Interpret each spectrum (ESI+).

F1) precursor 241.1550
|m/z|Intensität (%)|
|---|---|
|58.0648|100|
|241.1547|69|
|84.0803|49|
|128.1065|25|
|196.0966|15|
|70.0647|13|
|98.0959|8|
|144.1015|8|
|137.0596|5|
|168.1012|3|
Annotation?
Composition C12H21N2O3+; not identified further. Likely class: Carboxylic acids and derivatives. Retention 1.2 min.
Chance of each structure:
  30% N,N-dimethyl-prolyl-proline, C[N+]1(C)CCCC1C(=O)N1CCCC1C(=O)O as [M]+
  3% CN(C)CCC=CC(=O)N1CCCC1C(=O)O as [M+H]+ (in silico)
  67% not listed
Fragment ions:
  241.1547: precursor
  196.0966: C10H14NO3+
  144.1015: C7H14NO2+
  137.0596: C8H9O2+
  128.1065: C7H14NO+
  98.0959: C6H12N+
  84.0803: C5H10N+
  70.0647: C4H8N+
  58.0648: C3H8N+

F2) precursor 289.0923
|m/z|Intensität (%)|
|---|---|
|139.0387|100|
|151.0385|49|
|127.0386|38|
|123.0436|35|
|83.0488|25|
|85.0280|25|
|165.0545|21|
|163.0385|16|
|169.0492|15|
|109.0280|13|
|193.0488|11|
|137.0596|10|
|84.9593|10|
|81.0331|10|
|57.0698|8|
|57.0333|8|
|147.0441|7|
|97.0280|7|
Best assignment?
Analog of 2-(hydroxymethyl)-6-(3-hydroxy-5-methylphenoxy)oxane-3,4,5-triol (Cc1cc(O)cc(OC2OC(CO)C(O)C(O)C2O)c1); mass difference +1.9793, +O -CH2. So [M+H]+ of C12H16O8. The link is tentative. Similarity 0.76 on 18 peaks. Retention 1.1 min.
Fragment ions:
  193.0488: C10H9O4+
  169.0492: C8H9O4+
  165.0545: C9H9O3+
  163.0385: C9H7O3+
  151.0385: C8H7O3+
  147.0441: C9H7O2+
  139.0387: C7H7O3+
  137.0596: C8H9O2+
  127.0386: C6H7O3+
  123.0436: C7H7O2+
  109.0280: C6H5O2+
  97.0280: C5H5O2+
  85.0280: C4H5O2+
  83.0488: C5H7O+
  81.0331: C5H5O+

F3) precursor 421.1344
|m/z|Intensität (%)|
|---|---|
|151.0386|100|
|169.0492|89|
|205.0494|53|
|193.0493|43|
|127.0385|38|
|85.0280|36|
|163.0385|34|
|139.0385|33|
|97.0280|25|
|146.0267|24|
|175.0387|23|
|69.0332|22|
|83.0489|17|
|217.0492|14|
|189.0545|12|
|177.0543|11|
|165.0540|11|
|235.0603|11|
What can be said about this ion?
Composition C17H25O12+; not identified further. Likely class: Organooxygen compounds. Retention 1.2 min.
Fragment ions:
  217.0492: C12H9O4+
  205.0494: C11H9O4+
  193.0493: C10H9O4+
  189.0545: C11H9O3+
  177.0543: C10H9O3+
  175.0387: C10H7O3+
  169.0492: C8H9O4+
  165.0540: C9H9O3+
  163.0385: C9H7O3+
  151.0386: C8H7O3+
  139.0385: C7H7O3+
  127.0385: C6H7O3+
  97.0280: C5H5O2+
  85.0280: C4H5O2+
  83.0489: C5H7O+
  69.0332: C4H5O+

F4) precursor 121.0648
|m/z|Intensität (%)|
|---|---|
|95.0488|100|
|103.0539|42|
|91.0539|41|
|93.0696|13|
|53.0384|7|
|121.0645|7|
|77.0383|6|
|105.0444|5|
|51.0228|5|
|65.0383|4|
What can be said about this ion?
Composition C8H9O+; not identified further. Retention 1.2 min.
Fragment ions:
  121.0645: precursor
  103.0539: C8H7+
  95.0488: C6H7O+
  93.0696: C7H9+
  91.0539: C7H7+
  77.0383: C6H5+
  53.0384: C4H5+
  51.0228: C4H3+

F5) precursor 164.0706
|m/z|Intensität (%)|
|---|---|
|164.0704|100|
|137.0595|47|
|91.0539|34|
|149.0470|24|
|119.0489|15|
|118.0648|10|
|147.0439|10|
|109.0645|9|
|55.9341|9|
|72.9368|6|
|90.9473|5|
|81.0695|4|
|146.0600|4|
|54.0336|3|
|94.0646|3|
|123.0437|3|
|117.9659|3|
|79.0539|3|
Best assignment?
Composition C9H10NO2+; not identified further. Retention 1.2 min.
Fragment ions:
  164.0704: precursor
  149.0470: C8H7NO2+•
  147.0439: C9H7O2+
  146.0600: C9H8NO+
  137.0595: C8H9O2+
  123.0437: C7H7O2+
  119.0489: C8H7O+
  118.0648: C8H8N+
  109.0645: C7H9O+
  94.0646: C6H8N+
  91.0539: C7H7+
  81.0695: C6H9+
  79.0539: C6H7+
  54.0336: C3H4N+

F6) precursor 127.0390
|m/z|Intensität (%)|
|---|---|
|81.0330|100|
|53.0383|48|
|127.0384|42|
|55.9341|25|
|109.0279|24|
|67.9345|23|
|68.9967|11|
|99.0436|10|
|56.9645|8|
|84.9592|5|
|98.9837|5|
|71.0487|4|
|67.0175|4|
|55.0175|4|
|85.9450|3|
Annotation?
Composition C6H7O3+; not identified further. Retention 1.2 min.
Fragment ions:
  127.0384: precursor
  109.0279: C6H5O2+
  99.0436: C5H7O2+
  81.0330: C5H5O+
  71.0487: C4H7O+
  68.9967: C3HO2+
  53.0383: C4H5+

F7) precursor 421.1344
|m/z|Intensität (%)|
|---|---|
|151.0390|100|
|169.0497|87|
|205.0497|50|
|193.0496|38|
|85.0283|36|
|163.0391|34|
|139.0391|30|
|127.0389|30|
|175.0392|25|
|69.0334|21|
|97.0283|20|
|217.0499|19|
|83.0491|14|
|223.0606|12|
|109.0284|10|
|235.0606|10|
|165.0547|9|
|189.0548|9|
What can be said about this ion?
Ion C17H25O12+, likely [M+H]+ of C17H24O12; structure open. Likely class: Organooxygen compounds. Retention 1.1 min.
Fragment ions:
  217.0499: C12H9O4+
  205.0497: C11H9O4+
  193.0496: C10H9O4+
  189.0548: C11H9O3+
  175.0392: C10H7O3+
  169.0497: C8H9O4+
  165.0547: C9H9O3+
  163.0391: C9H7O3+
  151.0390: C8H7O3+
  139.0391: C7H7O3+
  127.0389: C6H7O3+
  109.0284: C6H5O2+
  97.0283: C5H5O2+
  85.0283: C4H5O2+
  83.0491: C5H7O+
  69.0334: C4H5O+

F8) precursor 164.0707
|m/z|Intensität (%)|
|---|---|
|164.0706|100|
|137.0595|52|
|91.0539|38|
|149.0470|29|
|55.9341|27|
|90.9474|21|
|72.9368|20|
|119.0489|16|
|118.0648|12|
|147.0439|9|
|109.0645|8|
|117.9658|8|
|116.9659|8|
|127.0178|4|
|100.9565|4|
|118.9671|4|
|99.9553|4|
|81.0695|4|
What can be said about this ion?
Composition C9H10NO2+; not identified further. Retention 1.1 min.
Fragment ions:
  164.0706: precursor
  149.0470: C8H7NO2+•
  147.0439: C9H7O2+
  137.0595: C8H9O2+
  119.0489: C8H7O+
  118.0648: C8H8N+
  109.0645: C7H9O+
  91.0539: C7H7+
  81.0695: C6H9+

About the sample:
Sample origin: Piper arboreum
Preparation in this study: Plant extracts analysed by untargeted LC-MS/MS on an Orbitrap ID-X; injection volume 1 uL for samples, 10 uL for blanks.
Method: Orbitrap ID-X, LC-MS/MS
Project: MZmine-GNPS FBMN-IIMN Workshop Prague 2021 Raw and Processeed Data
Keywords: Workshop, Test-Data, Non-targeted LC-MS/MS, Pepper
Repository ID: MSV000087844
